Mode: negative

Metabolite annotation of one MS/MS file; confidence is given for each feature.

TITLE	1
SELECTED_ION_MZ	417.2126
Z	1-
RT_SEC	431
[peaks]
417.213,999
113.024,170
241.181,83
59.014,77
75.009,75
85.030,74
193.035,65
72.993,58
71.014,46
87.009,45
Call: The ion is C20H33O9-. (p = 1.00).
Assigned peaks: 59.014 C2H3O2-; 71.014 C3H3O2-; 72.993 C2HO3-; 75.009 C2H3O3-; 85.030 C4H5O2-; 87.009 C3H3O3-; 113.024 C5H5O3-; 193.035 C6H9O7-; 241.181 C14H25O3- (loss of C6H8O6); 417.213 C20H33O9- precursor

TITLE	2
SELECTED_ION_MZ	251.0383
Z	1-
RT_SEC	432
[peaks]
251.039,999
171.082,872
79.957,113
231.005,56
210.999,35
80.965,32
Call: Likely formula C12H12O4S ([M-H]-, ion C12H11O4S-). (p = 0.99).
Assigned peaks: 171.082 C12H11O- (loss of SO3); 251.039 C12H11O4S- precursor

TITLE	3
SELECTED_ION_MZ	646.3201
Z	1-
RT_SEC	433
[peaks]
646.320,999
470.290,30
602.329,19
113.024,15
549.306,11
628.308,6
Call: Likely formula C32H51NO11 ([M+Na-2H]-, ion C32H49NNaO11-). Class: Steroids and steroid derivatives. This ion alone may not settle the call. (p = 0.92).
Assigned peaks: 113.024 C5H5O3-; 470.290 C26H41NNaO5- (loss of C6H8O6); 646.320 C32H49NNaO11- precursor

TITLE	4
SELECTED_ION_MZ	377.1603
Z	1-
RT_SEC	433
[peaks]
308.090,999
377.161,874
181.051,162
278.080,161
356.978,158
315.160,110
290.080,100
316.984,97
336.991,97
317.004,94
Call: Likely formula C20H26O7 ([M-H]-, ion C20H25O7-). (p = 0.72).
Assigned peaks: 181.051 C9H9O4- (loss of C11H16O3); 278.080 C14H14O6-•; 290.080 C15H14O6-•; 308.090 C15H16O7-•; 315.160 C19H23O4- (loss of CH2O3); 377.161 C20H25O7- precursor

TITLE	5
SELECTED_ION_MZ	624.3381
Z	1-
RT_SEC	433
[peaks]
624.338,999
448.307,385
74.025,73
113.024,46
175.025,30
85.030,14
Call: Likely formula C32H51NO11 ([M-H]-, ion C32H50NO11-). Class: Steroids and steroid derivatives. (p = 0.96).
Structure candidates for C32H51NO11 [M-H]-, most likely first: Glycochenodeoxycholic acid 3-glucuronide, CC(CCC(=O)NCC(=O)O)C1CCC2C3C(O)CC4CC(OC5OC(C(=O)O)C(O)C(O)C5O)CCC4(C)C3CCC12C, p=0.18; CC(CCC(=O)NCC(=O)O)C1CCC2C3CCC4CC(OC5OC(C(=O)O)C(O)C(O)C5O)CCC4(C)C3CC(O)C12C (in silico), p=0.04; not listed, p=0.78
Assigned peaks: 74.025 C2H4NO2-; 113.024 C5H5O3-; 175.025 C6H7O6-; 448.307 C26H42NO5- (loss of C6H8O6); 624.338 C32H50NO11- precursor

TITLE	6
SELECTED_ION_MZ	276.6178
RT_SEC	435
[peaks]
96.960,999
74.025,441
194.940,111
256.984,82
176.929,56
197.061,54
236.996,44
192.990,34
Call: No annotation.

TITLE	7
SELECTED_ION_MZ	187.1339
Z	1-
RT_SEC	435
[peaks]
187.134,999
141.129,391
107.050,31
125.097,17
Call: The ion is C10H19O3-. Class: Fatty Acyls. (p = 1.00).
Assigned peaks: 107.050 C7H7O- (loss of C3H12O2); 125.097 C8H13O- (loss of C2H6O2); 141.129 C9H17O- (loss of CH2O2); 187.134 C10H19O3- precursor

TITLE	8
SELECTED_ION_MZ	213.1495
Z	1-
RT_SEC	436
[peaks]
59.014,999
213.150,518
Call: The ion is C12H21O3-. (p = 0.98).
Assigned peaks: 59.014 C2H3O2- (loss of C10H18O); 213.150 C12H21O3- precursor

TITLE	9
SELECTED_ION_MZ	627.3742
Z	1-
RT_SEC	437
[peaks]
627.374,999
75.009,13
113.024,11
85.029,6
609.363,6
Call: Likely formula C33H56O11 ([M-H]-, ion C33H55O11-). Class: Steroids and steroid derivatives. (p = 0.91).
Structure candidates for C33H56O11 [M-H]-, most likely first: CC(CC(CC(C)(C)O)OC1OC(C(=O)O)C(O)C(O)C1O)C1CCC2C3C(O)CC4CC(O)CCC4(C)C3CC(O)C12C, p=0.27; not listed, p=0.73
Assigned peaks: 75.009 C2H3O3-; 85.029 C4H5O2-; 113.024 C5H5O3-; 609.363 C33H53O10- (loss of H2O); 627.374 C33H55O11- precursor

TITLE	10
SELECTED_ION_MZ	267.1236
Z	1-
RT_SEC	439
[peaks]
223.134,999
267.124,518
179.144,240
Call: Likely formula C14H20O5 ([M-H]-, ion C14H19O5-). (p = 0.99).
Structure candidates for C14H20O5 [M-H]-, most likely first: CCCCCc1oc(CCC(=O)O)c(C(=O)O)c1C, p=0.45; 2-(2-carboxyethyl)-4,5-dipropylfuran-3-carboxylic acid, CCCc1oc(CCC(=O)O)c(C(=O)O)c1CCC, p=0.04; not listed, p=0.51
Assigned peaks: 179.144 C12H19O- (loss of C2O4); 223.134 C13H19O3- (loss of CO2); 267.124 C14H19O5- precursor

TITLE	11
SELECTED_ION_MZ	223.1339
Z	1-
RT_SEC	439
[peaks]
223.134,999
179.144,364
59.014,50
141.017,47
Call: The ion is C13H19O3-. Possibly formed in the source. (p = 0.96).
Assigned peaks: 59.014 C2H3O2- (loss of C11H16O); 179.144 C12H19O- (loss of CO2); 223.134 C13H19O3- precursor

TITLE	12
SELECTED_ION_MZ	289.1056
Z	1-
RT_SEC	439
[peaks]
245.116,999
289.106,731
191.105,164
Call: Likely formula C14H20O5 ([M+Na-2H]-, ion C14H18NaO5-). This ion alone may not settle the call. (p = 0.92).
Assigned peaks: 191.105 C10H16NaO2- (loss of C4H2O3); 245.116 C13H18NaO3- (loss of CO2); 289.106 C14H18NaO5- precursor
